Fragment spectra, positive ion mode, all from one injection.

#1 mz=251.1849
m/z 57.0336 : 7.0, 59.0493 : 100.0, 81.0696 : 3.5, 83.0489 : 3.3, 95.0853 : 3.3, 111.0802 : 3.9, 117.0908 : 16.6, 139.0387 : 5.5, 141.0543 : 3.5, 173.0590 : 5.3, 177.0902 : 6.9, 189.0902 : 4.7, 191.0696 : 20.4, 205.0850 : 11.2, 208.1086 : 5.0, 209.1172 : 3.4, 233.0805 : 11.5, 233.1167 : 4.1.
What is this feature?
C12H27O5+; most likely C12H26O5 as [M+H]+. No structure assigned. Likely class: Organooxygen compounds. Retention time: 193 s.
Structure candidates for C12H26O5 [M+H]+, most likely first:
  48% Tetrapropylene glycol, CC(O)COC(C)COC(C)COC(C)CO
  5% CC(O)COC(C)COCC(C)OCC(C)O
  47% none of these
Assigned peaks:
  m/z 57.0336 C3H5O+
  m/z 59.0493 C3H7O+
  m/z 117.0908 C6H13O2+

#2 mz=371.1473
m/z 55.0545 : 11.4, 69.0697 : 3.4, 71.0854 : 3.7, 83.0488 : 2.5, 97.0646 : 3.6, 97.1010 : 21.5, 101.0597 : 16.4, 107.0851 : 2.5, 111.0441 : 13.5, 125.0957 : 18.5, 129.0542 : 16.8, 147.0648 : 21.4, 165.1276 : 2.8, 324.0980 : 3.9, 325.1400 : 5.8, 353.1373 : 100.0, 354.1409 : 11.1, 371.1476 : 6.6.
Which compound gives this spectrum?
The ion is C21H23O6+. Retention time: 376 s.
Assigned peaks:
  m/z 55.0545 C4H7+
  m/z 97.1010 C7H13+
  m/z 101.0597 C5H9O2+
  m/z 111.0441 C6H7O2+
  m/z 125.0957 C8H13O+
  m/z 129.0542 C6H9O3+
  m/z 147.0648 C6H11O4+
  m/z 353.1373 C21H21O5+
  m/z 371.1476 C21H23O6+ (precursor)

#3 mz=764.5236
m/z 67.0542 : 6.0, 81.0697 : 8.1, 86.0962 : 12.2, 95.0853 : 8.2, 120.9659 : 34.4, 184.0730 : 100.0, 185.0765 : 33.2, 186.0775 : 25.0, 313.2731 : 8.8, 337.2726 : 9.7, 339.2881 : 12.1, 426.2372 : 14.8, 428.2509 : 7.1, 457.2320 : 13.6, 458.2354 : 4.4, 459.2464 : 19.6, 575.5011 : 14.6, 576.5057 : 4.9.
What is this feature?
The ion is best explained as C43H75NO8P+. Retention time: 542 s.
Assigned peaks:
  m/z 67.0542 C5H7+
  m/z 81.0697 C6H9+
  m/z 86.0962 C5H12N+
  m/z 95.0853 C7H11+
  m/z 184.0730 C5H15NO4P+
  m/z 313.2731 C19H37O3+
  m/z 337.2726 C21H37O3+
  m/z 339.2881 C21H39O3+
  m/z 575.5011 C37H67O4+

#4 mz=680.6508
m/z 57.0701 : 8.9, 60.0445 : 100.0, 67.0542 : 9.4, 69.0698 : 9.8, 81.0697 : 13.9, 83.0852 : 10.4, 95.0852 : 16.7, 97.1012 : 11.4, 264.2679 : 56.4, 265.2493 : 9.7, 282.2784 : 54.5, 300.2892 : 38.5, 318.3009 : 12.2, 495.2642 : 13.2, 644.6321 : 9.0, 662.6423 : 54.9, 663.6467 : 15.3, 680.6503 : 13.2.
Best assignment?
C43H86NO4+; most likely C43H85NO4 as [M+H]+. No structure assigned. Retention time: 588 s.
Assigned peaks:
  m/z 57.0701 C4H9+
  m/z 60.0445 C2H6NO+
  m/z 67.0542 C5H7+
  m/z 69.0698 C5H9+
  m/z 81.0697 C6H9+
  m/z 83.0852 C6H11+
  m/z 95.0852 C7H11+
  m/z 97.1012 C7H13+
  m/z 264.2679 C18H34N+
  m/z 282.2784 C18H36NO+
  m/z 300.2892 C18H38NO2+
  m/z 644.6321 C43H82NO2+
  m/z 662.6423 C43H84NO3+
  m/z 680.6503 C43H86NO4+ (precursor)

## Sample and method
MS platform: Q Exactive
Method: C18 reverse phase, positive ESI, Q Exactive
Run type: blank
Data set: Chemical and Genetic Fungal Diversity
